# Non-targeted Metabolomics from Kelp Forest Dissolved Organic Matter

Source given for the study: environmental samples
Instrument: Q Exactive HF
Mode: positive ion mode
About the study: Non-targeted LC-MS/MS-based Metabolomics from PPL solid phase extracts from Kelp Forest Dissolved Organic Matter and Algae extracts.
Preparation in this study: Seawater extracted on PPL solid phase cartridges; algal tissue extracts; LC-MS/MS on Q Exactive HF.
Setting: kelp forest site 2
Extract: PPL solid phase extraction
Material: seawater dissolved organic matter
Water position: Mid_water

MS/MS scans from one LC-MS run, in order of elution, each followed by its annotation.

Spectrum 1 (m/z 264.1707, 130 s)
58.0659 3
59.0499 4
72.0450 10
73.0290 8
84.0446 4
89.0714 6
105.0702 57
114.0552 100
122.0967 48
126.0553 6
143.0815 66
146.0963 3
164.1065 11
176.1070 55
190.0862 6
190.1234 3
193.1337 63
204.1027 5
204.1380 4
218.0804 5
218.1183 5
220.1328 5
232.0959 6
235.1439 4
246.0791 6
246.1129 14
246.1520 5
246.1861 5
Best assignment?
Ion C14H22N3O2+, likely [M+H]+ of C14H21N3O2; structure open. Class: Carboxylic acids and derivatives. (p = 0.96).
Assigned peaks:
- 72.0450: C3H6NO+
- 73.0290: C3H5O2+
- 89.0714: C3H9N2O+
- 105.0702: C8H9+
- 114.0552: C5H8NO2+
- 122.0967: C8H12N+
- 126.0553: C6H8NO2+
- 143.0815: C6H11N2O2+
- 164.1065: C10H14NO+
- 176.1070: C11H14NO+ (loss of C3H8N2O)
- 190.0862: C11H12NO2+ (loss of C3H10N2)
- 193.1337: C11H17N2O+ (loss of C3H5NO)
- 204.1027: C12H14NO2+ (loss of C2H8N2)
- 218.1183: C13H16NO2+ (loss of CH6N2)
- 220.1328: C13H18NO2+ (loss of CH4N2)

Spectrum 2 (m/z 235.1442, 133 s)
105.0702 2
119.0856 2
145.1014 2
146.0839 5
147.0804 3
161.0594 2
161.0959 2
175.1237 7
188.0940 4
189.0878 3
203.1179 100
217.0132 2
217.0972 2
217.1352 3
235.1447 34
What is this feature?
Composition C13H19N2O2+; not identified further. (p = 1.00).
Assigned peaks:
- 175.1237: C11H15N2+ (loss of C2H4O2)
- 203.1179: C12H15N2O+ (loss of CH4O)
- 235.1447: C13H19N2O2+ (precursor)

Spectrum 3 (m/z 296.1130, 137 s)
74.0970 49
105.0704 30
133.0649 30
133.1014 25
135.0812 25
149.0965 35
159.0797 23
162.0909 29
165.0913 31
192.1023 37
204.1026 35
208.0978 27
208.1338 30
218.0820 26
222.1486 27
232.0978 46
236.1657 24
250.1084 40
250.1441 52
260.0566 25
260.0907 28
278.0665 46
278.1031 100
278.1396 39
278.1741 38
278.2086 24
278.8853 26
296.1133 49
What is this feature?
Composition C14H18NO6+; not identified further. (p = 0.97).
Assigned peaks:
- 74.0970: C4H12N+
- 105.0704: C8H9+
- 133.0649: C9H9O+
- 133.1014: C10H13+
- 135.0812: C9H11O+
- 149.0965: C10H13O+
- 162.0909: C10H12NO+
- 165.0913: C10H13O2+
- 192.1023: C11H14NO2+
- 204.1026: C12H14NO2+ (loss of C2H4O4)
- 208.0978: C11H14NO3+ (loss of C3H4O3)
- 208.1338: C12H18NO2+ (loss of C2O4)
- 218.0820: C12H12NO3+ (loss of C2H6O3)
- 232.0978: C13H14NO3+ (loss of CH2O2 + H2O)
- 250.1084: C13H16NO4+ (loss of CH2O2)
- 278.1031: C14H16NO5+ (loss of H2O)
- 296.1133: C14H18NO6+ (precursor)

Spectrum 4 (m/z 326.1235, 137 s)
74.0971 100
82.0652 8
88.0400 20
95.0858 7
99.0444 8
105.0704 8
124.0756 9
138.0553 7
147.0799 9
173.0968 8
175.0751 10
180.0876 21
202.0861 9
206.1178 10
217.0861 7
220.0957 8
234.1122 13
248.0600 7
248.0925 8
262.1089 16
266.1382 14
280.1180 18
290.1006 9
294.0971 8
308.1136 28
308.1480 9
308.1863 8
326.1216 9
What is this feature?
Ion C15H20NO7+, likely [M+H]+ of C15H19NO7; structure open. (p = 0.88).
Assigned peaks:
- 74.0971: C4H12N+
- 82.0652: C5H8N+
- 88.0400: C3H6NO2+
- 95.0858: C7H11+
- 99.0444: C5H7O2+
- 105.0704: C8H9+
- 124.0756: C7H10NO+
- 138.0553: C7H8NO2+
- 147.0799: C10H11O+
- 173.0968: C12H13O+
- 175.0751: C11H11O2+
- 180.0876: C6H14NO5+
- 202.0861: C12H12NO2+
- 206.1178: C12H16NO2+
- 217.0861: C13H13O3+
- 234.1122: C13H16NO3+ (loss of C2H4O4)
- 248.0925: C13H14NO4+ (loss of C2H6O3)
- 262.1089: C14H16NO4+ (loss of CH2O2 + H2O)
- 280.1180: C14H18NO5+ (loss of CH2O2)
- 294.0971: C14H16NO6+ (loss of CH4O)
- 308.1136: C15H18NO6+ (loss of H2O)
- 326.1216: C15H20NO7+ (precursor)
Candidates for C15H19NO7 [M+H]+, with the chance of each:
- O=C(O)CCCC(NC(Cc1ccc(O)cc1)C(=O)O)C(=O)O, p=0.27
- not listed, p=0.73

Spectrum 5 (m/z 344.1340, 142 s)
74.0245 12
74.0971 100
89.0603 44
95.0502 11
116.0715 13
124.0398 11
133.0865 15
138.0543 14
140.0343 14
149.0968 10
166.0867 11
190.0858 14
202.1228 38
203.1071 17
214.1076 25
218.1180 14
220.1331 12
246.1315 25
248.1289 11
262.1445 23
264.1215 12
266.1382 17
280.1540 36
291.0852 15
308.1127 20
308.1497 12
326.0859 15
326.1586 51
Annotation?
Composition C15H22NO8+; not identified further. (p = 0.90).
Assigned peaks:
- 74.0245: C2H4NO2+
- 74.0971: C4H12N+
- 89.0603: C4H9O2+
- 95.0502: C6H7O+
- 116.0715: C5H10NO2+
- 124.0398: C6H6NO2+
- 133.0865: C6H13O3+
- 138.0543: C7H8NO2+
- 140.0343: C6H6NO3+
- 149.0968: C10H13O+
- 166.0867: C9H12NO2+
- 190.0858: C11H12NO2+
- 202.1228: C13H16NO+
- 203.1071: C13H15O2+
- 214.1076: C10H16NO4+
- 218.1180: C13H16NO2+
- 220.1331: C13H18NO2+
- 248.1289: C14H18NO3+ (loss of CH4O5)
- 308.1127: C15H18NO6+ (loss of 2 H2O)

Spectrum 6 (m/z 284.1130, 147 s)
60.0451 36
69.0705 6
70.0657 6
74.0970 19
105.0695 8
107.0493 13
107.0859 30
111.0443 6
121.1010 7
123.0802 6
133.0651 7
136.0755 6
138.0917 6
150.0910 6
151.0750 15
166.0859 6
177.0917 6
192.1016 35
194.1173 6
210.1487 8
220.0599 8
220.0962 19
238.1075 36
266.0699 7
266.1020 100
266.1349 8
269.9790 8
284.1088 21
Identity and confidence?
Ion C13H18NO6+, likely [M+H]+ of C13H17NO6; structure open. (p = 0.95).
Assigned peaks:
- 60.0451: C2H6NO+
- 69.0705: C5H9+
- 70.0657: C4H8N+
- 74.0970: C4H12N+
- 105.0695: C8H9+
- 107.0493: C7H7O+
- 107.0859: C8H11+
- 111.0443: C6H7O2+
- 121.1010: C9H13+
- 123.0802: C8H11O+
- 133.0651: C9H9O+
- 136.0755: C8H10NO+
- 138.0917: C8H12NO+
- 150.0910: C9H12NO+
- 151.0750: C9H11O2+
- 166.0859: C9H12NO2+
- 177.0917: C11H13O2+
- 192.1016: C11H14NO2+ (loss of C2H4O4)
- 194.1173: C11H16NO2+ (loss of C2H2O4)
- 238.1075: C12H16NO4+ (loss of CH2O2)
- 266.1020: C13H16NO5+ (loss of H2O)

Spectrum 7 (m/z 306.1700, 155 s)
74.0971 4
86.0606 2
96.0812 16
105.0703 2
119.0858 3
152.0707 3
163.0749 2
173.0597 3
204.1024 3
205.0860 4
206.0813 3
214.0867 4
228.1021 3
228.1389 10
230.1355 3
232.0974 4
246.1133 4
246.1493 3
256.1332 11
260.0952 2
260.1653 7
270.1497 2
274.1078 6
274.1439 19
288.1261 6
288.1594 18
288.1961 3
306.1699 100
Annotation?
Ion C17H24NO4+, likely [M+H]+ of C17H23NO4; structure open. (p = 0.85).
Assigned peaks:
- 74.0971: C4H12N+
- 86.0606: C4H8NO+
- 96.0812: C6H10N+
- 105.0703: C8H9+
- 119.0858: C9H11+
- 152.0707: C8H10NO2+
- 163.0749: C10H11O2+
- 173.0597: C11H9O2+
- 204.1024: C12H14NO2+
- 205.0860: C12H13O3+
- 206.0813: C11H12NO3+
- 228.1021: C14H14NO2+ (loss of C3H10O2)
- 228.1389: C15H18NO+ (loss of C2H6O3)
- 232.0974: C13H14NO3+ (loss of C4H10O)
- 246.1133: C14H16NO3+ (loss of C3H8O)
- 246.1493: C15H20NO2+ (loss of C2H4O2)
- 256.1332: C16H18NO2+ (loss of CH6O2)
- 260.1653: C16H22NO2+ (loss of CH2O2)
- 270.1497: C17H20NO2+ (loss of 2 H2O)
- 274.1439: C16H20NO3+ (loss of CH4O)
- 288.1594: C17H22NO3+ (loss of H2O)
- 306.1699: C17H24NO4+ (precursor)

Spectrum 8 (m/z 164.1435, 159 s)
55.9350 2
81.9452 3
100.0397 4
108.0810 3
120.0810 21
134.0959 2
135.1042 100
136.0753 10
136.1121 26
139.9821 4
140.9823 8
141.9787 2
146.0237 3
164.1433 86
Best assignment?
Ion C11H18N+, likely [M+H]+ of C11H17N; structure open. (p = 0.94).
Assigned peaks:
- 120.0810: C8H10N+ (loss of C3H8)
- 135.1042: C9H13N+•
- 136.1121: C9H14N+ (loss of C2H4)
- 164.1433: C11H18N+ (precursor)
Candidates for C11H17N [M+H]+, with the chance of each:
- N,N-diethyl-3-methylaniline, CCN(CC)c1cccc(C)c1, p=0.48
- N,N-diethyl-4-methylaniline, CCN(CC)c1ccc(C)cc1, p=0.04
- not listed, p=0.48

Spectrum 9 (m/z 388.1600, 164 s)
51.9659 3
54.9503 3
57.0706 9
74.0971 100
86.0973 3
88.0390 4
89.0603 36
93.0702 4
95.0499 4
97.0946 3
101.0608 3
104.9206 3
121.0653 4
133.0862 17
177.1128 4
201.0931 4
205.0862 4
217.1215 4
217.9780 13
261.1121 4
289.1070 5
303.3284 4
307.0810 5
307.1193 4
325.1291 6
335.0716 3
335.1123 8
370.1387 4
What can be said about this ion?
Composition C17H26NO9+; not identified further. (p = 0.95).
Assigned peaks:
- 57.0706: C4H9+
- 89.0603: C4H9O2+
- 95.0499: C6H7O+
- 121.0653: C8H9O+
- 133.0862: C6H13O3+
- 177.1128: C8H17O4+
- 205.0862: C12H13O3+
- 261.1121: C15H17O4+
- 289.1070: C16H17O5+ (loss of CH9NO4)
- 307.0810: C15H15O7+ (loss of C2H11NO2)
- 307.1193: C16H19O6+ (loss of CH7NO3)
- 325.1291: C16H21O7+ (loss of CH5NO2)
- 335.1123: C17H19O7+ (loss of 2 H2O + NH3)

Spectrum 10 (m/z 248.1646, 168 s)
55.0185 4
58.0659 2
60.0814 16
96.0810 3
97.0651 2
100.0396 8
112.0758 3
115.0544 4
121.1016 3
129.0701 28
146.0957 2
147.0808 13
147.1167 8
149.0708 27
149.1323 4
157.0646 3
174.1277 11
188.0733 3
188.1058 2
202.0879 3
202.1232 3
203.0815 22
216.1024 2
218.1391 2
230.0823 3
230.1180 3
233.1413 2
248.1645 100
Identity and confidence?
Composition C15H22NO2+; not identified further. (p = 0.99).
Assigned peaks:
- 55.0185: C3H3O+
- 58.0659: C3H8N+
- 60.0814: C3H10N+
- 96.0810: C6H10N+
- 97.0651: C6H9O+
- 100.0396: C4H6NO2+
- 112.0758: C6H10NO+
- 115.0544: C9H7+
- 121.1016: C9H13+
- 129.0701: C10H9+
- 147.0808: C10H11O+
- 147.1167: C11H15+
- 149.1323: C11H17+ (loss of C4H5NO2)
- 174.1277: C12H16N+ (loss of C3H6O2)
- 202.1232: C13H16NO+ (loss of C2H6O)
- 248.1645: C15H22NO2+ (precursor)

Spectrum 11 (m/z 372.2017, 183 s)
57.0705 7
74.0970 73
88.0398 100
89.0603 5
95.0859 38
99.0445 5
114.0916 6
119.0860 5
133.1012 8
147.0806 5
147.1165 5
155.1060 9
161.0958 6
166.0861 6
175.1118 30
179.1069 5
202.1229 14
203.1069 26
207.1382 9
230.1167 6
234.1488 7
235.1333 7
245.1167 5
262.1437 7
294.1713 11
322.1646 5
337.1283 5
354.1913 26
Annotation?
Ion formula probably C18H30NO7+. (p = 0.90).
Assigned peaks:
- 57.0705: C4H9+
- 74.0970: C4H12N+
- 88.0398: C3H6NO2+
- 89.0603: C4H9O2+
- 95.0859: C7H11+
- 99.0445: C5H7O2+
- 114.0916: C6H12NO+
- 119.0860: C9H11+
- 133.1012: C10H13+
- 147.0806: C10H11O+
- 147.1165: C11H15+
- 161.0958: C11H13O+
- 166.0861: C9H12NO2+
- 175.1118: C12H15O+
- 179.1069: C11H15O2+
- 202.1229: C13H16NO+
- 203.1069: C13H15O2+
- 207.1382: C13H19O2+
- 234.1488: C14H20NO2+
- 235.1333: C14H19O3+
- 262.1437: C15H20NO3+
- 294.1713: C16H24NO4+ (loss of C2H6O3)
- 354.1913: C18H28NO6+ (loss of H2O)

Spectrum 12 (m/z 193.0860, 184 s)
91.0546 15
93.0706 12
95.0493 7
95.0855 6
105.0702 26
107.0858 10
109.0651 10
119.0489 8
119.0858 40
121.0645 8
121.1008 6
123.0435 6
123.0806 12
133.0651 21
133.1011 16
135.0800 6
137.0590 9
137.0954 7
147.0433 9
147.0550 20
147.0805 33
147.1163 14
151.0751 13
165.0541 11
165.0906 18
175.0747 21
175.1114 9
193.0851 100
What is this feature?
Composition C11H13O3+; not identified further. (p = 1.00).
Assigned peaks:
- 91.0546: C7H7+
- 93.0706: C7H9+
- 95.0493: C6H7O+ (loss of C5H6O2)
- 95.0855: C7H11+ (loss of C4H2O3)
- 105.0702: C8H9+ (loss of C3H4O3)
- 107.0858: C8H11+ (loss of C3H2O3)
- 109.0651: C7H9O+ (loss of C4H4O2)
- 119.0489: C8H7O+ (loss of C3H6O2)
- 119.0858: C9H11+ (loss of C2H2O3)
- 121.0645: C8H9O+ (loss of C3H4O2)
- 121.1008: C9H13+ (loss of C2O3)
- 123.0435: C7H7O2+ (loss of C4H6O)
- 123.0806: C8H11O+ (loss of C3H2O2)
- 133.0651: C9H9O+ (loss of C2H4O2)
- 135.0800: C9H11O+ (loss of C2H2O2)
- 147.0805: C10H11O+ (loss of CH2O2)
- 151.0751: C9H11O2+ (loss of C2H2O)
- 165.0541: C9H9O3+ (loss of C2H4)
- 165.0906: C10H13O2+ (loss of CO)
- 193.0851: C11H13O3+ (precursor)

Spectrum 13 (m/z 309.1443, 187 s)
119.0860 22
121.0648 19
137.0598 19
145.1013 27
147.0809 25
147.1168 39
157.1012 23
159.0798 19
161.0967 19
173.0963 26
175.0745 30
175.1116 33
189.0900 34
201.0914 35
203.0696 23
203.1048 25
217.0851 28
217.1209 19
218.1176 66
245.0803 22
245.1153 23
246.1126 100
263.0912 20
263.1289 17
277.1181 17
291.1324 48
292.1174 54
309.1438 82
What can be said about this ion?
Composition C15H21N2O5+; not identified further. (p = 0.99).
Assigned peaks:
- 119.0860: C9H11+
- 121.0648: C8H9O+
- 137.0598: C8H9O2+
- 145.1013: C11H13+
- 147.0809: C10H11O+
- 147.1168: C11H15+
- 157.1012: C12H13+
- 159.0798: C11H11O+
- 161.0967: C11H13O+
- 173.0963: C12H13O+
- 175.1116: C12H15O+
- 201.0914: C13H13O2+
- 218.1176: C13H16NO2+ (loss of C2H5NO3)
- 246.1126: C14H16NO3+ (loss of CH5NO2)
- 263.0912: C14H15O5+ (loss of CH6N2)
- 277.1181: C14H17N2O4+ (loss of CH4O)
- 309.1438: C15H21N2O5+ (precursor)

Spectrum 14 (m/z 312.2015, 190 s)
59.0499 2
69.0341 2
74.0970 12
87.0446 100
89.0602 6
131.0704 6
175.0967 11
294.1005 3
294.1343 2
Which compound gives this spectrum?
Ion C13H30NO7+, likely [M+NH4]+ of C13H26O7; structure open. (p = 0.99).
Assigned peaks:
- 87.0446: C4H7O2+
- 89.0602: C4H9O2+
- 131.0704: C6H11O3+

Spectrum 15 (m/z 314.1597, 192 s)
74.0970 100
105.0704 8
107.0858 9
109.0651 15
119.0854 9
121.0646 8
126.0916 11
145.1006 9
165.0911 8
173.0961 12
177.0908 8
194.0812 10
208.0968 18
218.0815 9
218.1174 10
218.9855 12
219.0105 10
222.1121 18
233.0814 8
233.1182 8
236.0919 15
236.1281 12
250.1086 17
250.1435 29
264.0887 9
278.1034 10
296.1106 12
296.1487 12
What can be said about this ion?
Composition C15H24NO6+; not identified further. (p = 0.98).
Assigned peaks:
- 105.0704: C8H9+
- 107.0858: C8H11+
- 109.0651: C7H9O+
- 119.0854: C9H11+
- 121.0646: C8H9O+
- 145.1006: C11H13+
- 165.0911: C10H13O2+
- 173.0961: C12H13O+
- 177.0908: C11H13O2+
- 194.0812: C10H12NO3+
- 208.0968: C11H14NO3+
- 218.0815: C12H12NO3+ (loss of C3H12O3)
- 218.1174: C13H16NO2+ (loss of C2H8O4)
- 222.1121: C12H16NO3+ (loss of C3H8O3)
- 233.0814: C13H13O4+ (loss of C2H11NO2)
- 233.1182: C14H17O3+ (loss of CH7NO3)
- 236.0919: C12H14NO4+ (loss of C3H10O2)
- 236.1281: C13H18NO3+ (loss of C2H6O3)
- 250.1086: C13H16NO4+ (loss of C2H8O2)
- 250.1435: C14H20NO3+ (loss of CH2O2 + H2O)

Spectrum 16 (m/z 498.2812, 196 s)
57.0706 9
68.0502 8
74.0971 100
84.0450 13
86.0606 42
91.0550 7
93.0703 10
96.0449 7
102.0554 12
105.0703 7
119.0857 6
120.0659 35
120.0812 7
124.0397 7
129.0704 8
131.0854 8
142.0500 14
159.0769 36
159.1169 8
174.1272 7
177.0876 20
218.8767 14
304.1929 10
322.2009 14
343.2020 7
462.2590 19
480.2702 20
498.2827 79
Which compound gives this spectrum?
Composition C24H40N3O8+; not identified further. (p = 0.94).
Assigned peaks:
- 57.0706: C4H9+
- 68.0502: C4H6N+
- 74.0971: C4H12N+
- 84.0450: C4H6NO+
- 86.0606: C4H8NO+
- 91.0550: C7H7+
- 93.0703: C7H9+
- 96.0449: C5H6NO+
- 102.0554: C4H8NO2+
- 105.0703: C8H9+
- 119.0857: C9H11+
- 120.0659: C4H10NO3+
- 120.0812: C8H10N+
- 124.0397: C6H6NO2+
- 129.0704: C10H9+
- 131.0854: C10H11+
- 142.0500: C6H8NO3+
- 159.0769: C6H11N2O3+
- 159.1169: C12H15+
- 177.0876: C6H13N2O4+
- 480.2702: C24H38N3O7+ (loss of H2O)
- 498.2827: C24H40N3O8+ (precursor)

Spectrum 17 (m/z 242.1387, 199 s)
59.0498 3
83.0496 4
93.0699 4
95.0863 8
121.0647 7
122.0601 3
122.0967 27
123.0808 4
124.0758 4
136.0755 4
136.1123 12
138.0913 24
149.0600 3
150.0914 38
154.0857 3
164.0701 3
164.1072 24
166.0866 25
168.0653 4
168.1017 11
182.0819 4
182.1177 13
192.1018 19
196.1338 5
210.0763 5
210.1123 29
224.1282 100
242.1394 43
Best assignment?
Ion C12H20NO4+, likely [M+H]+ of C12H19NO4; structure open. (p = 0.91).
Assigned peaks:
- 83.0496: C5H7O+
- 95.0863: C7H11+
- 121.0647: C8H9O+
- 122.0967: C8H12N+
- 123.0808: C8H11O+
- 136.0755: C8H10NO+
- 136.1123: C9H14N+
- 138.0913: C8H12NO+
- 150.0914: C9H12NO+ (loss of C3H8O3)
- 164.1072: C10H14NO+ (loss of C2H6O3)
- 166.0866: C9H12NO2+ (loss of C3H8O2)
- 168.1017: C9H14NO2+ (loss of C3H6O2)
- 182.0819: C9H12NO3+ (loss of C3H8O)
- 182.1177: C10H16NO2+ (loss of C2H4O2)
- 192.1018: C11H14NO2+ (loss of CH6O2)
- 196.1338: C11H18NO2+ (loss of CH2O2)
- 210.1123: C11H16NO3+ (loss of CH4O)
- 224.1282: C12H18NO3+ (loss of H2O)
- 242.1394: C12H20NO4+ (precursor)

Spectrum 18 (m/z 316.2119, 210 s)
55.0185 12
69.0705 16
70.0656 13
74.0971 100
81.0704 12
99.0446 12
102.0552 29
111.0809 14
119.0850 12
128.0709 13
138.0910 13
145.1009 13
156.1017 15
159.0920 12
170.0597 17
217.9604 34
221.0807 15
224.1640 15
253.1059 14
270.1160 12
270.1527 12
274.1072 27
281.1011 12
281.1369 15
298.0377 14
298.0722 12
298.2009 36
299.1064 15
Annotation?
Composition C16H30NO5+; not identified further. (p = 0.98).
Assigned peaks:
- 55.0185: C3H3O+
- 69.0705: C5H9+
- 70.0656: C4H8N+
- 74.0971: C4H12N+
- 81.0704: C6H9+
- 99.0446: C5H7O2+
- 102.0552: C4H8NO2+
- 111.0809: C7H11O+
- 119.0850: C9H11+
- 128.0709: C6H10NO2+
- 138.0910: C8H12NO+
- 145.1009: C11H13+
- 156.1017: C8H14NO2+
Candidates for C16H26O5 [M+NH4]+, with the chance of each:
- Artemether, COC1OC2OC3(C)CCC4C(C)CCC(C1C)C24OO3, p=0.15
- not listed, p=0.85

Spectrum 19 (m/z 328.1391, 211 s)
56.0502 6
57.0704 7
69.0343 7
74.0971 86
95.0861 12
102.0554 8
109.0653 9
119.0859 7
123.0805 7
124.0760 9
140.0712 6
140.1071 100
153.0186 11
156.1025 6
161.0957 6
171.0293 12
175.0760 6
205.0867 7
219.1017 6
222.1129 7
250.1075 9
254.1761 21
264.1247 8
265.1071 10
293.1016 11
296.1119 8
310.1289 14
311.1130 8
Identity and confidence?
Composition C15H22NO7+; not identified further. (p = 0.98).
Assigned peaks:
- 56.0502: C3H6N+
- 57.0704: C4H9+
- 69.0343: C4H5O+
- 74.0971: C4H12N+
- 95.0861: C7H11+
- 102.0554: C4H8NO2+
- 109.0653: C7H9O+
- 119.0859: C9H11+
- 123.0805: C8H11O+
- 124.0760: C7H10NO+
- 140.0712: C7H10NO2+
- 140.1071: C8H14NO+
- 153.0186: C7H5O4+
- 156.1025: C8H14NO2+
- 161.0957: C11H13O+
- 171.0293: C7H7O5+
- 175.0760: C11H11O2+
- 205.0867: C12H13O3+
- 219.1017: C13H15O3+
- 222.1129: C12H16NO3+
- 250.1075: C13H16NO4+ (loss of C2H6O3)
- 265.1071: C14H17O5+ (loss of CH5NO2)
- 310.1289: C15H20NO6+ (loss of H2O)
- 311.1130: C15H19O7+ (loss of NH3)

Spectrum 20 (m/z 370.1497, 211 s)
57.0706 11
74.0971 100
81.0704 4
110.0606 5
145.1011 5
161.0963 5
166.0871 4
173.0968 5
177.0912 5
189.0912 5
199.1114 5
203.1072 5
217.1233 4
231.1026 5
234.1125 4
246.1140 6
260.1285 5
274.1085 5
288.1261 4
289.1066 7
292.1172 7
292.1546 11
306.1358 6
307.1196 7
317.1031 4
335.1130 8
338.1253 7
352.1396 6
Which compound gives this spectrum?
Composition C17H24NO8+; not identified further. (p = 0.94).
Assigned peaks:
- 57.0706: C4H9+
- 74.0971: C4H12N+
- 81.0704: C6H9+
- 110.0606: C6H8NO+
- 145.1011: C11H13+
- 161.0963: C11H13O+
- 166.0871: C9H12NO2+
- 173.0968: C12H13O+
- 177.0912: C11H13O2+
- 189.0912: C12H13O2+
- 199.1114: C14H15O+
- 203.1072: C13H15O2+
- 217.1233: C14H17O2+
- 231.1026: C14H15O3+
- 234.1125: C13H16NO3+
- 246.1140: C14H16NO3+
- 260.1285: C15H18NO3+
- 274.1085: C15H16NO4+ (loss of C2H8O4)
- 292.1546: C16H22NO4+ (loss of CH2O4)
- 317.1031: C17H17O6+ (loss of 2 H2O + NH3)
- 335.1130: C17H19O7+ (loss of H2O + NH3)
- 352.1396: C17H22NO7+ (loss of H2O)

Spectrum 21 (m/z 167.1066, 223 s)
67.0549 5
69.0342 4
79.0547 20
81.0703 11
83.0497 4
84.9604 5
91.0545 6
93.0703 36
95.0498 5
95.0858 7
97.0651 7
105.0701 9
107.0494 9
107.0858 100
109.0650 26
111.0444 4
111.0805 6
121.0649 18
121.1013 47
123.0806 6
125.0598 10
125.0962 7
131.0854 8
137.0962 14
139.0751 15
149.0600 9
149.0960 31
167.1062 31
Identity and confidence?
Composition C10H15O2+; not identified further. (p = 1.00).
Assigned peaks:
- 67.0549: C5H7+
- 69.0342: C4H5O+ (loss of C6H10O)
- 79.0547: C6H7+ (loss of C4H8O2)
- 81.0703: C6H9+ (loss of C4H6O2)
- 83.0497: C5H7O+ (loss of C5H8O)
- 91.0545: C7H7+ (loss of C3H8O2)
- 93.0703: C7H9+ (loss of C3H6O2)
- 95.0498: C6H7O+ (loss of C4H8O)
- 95.0858: C7H11+ (loss of C3H4O2)
- 97.0651: C6H9O+ (loss of C4H6O)
- 105.0701: C8H9+ (loss of C2H6O2)
- 107.0494: C7H7O+ (loss of C3H8O)
- 107.0858: C8H11+ (loss of C2H4O2)
- 109.0650: C7H9O+ (loss of C3H6O)
- 111.0444: C6H7O2+ (loss of C4H8)
- 111.0805: C7H11O+ (loss of C3H4O)
- 121.0649: C8H9O+ (loss of C2H6O)
- 121.1013: C9H13+ (loss of CH2O2)
- 123.0806: C8H11O+ (loss of C2H4O)
- 125.0598: C7H9O2+ (loss of C3H6)
- 125.0962: C8H13O+ (loss of C2H2O)
- 131.0854: C10H11+ (loss of 2 H2O)
- 137.0962: C9H13O+ (loss of CH2O)
- 139.0751: C8H11O2+ (loss of C2H4)
- 149.0960: C10H13O+ (loss of H2O)
- 167.1062: C10H15O2+ (precursor)

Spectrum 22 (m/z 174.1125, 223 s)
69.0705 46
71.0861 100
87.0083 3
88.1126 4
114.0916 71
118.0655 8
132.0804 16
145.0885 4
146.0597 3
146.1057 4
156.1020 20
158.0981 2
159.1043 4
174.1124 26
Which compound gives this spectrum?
Ion C8H16NO3+, likely [M+H]+ of C8H15NO3; structure open. (p = 0.95).
Assigned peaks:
- 69.0705: C5H9+
- 71.0861: C5H11+
- 88.1126: C5H14N+ (loss of C3H2O3)
- 114.0916: C6H12NO+ (loss of C2H4O2)
- 156.1020: C8H14NO2+ (loss of H2O)
- 174.1124: C8H16NO3+ (precursor)
Candidates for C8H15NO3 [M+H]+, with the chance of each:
- 3-(3-methylbutylamino)-3-oxopropanoic acid, CC(C)CCNC(=O)CC(=O)O, p=0.08
- 3-(2-methylbutylamino)-3-oxopropanoic acid, CCC(C)CNC(=O)CC(=O)O, p=0.07
- not listed, p=0.85
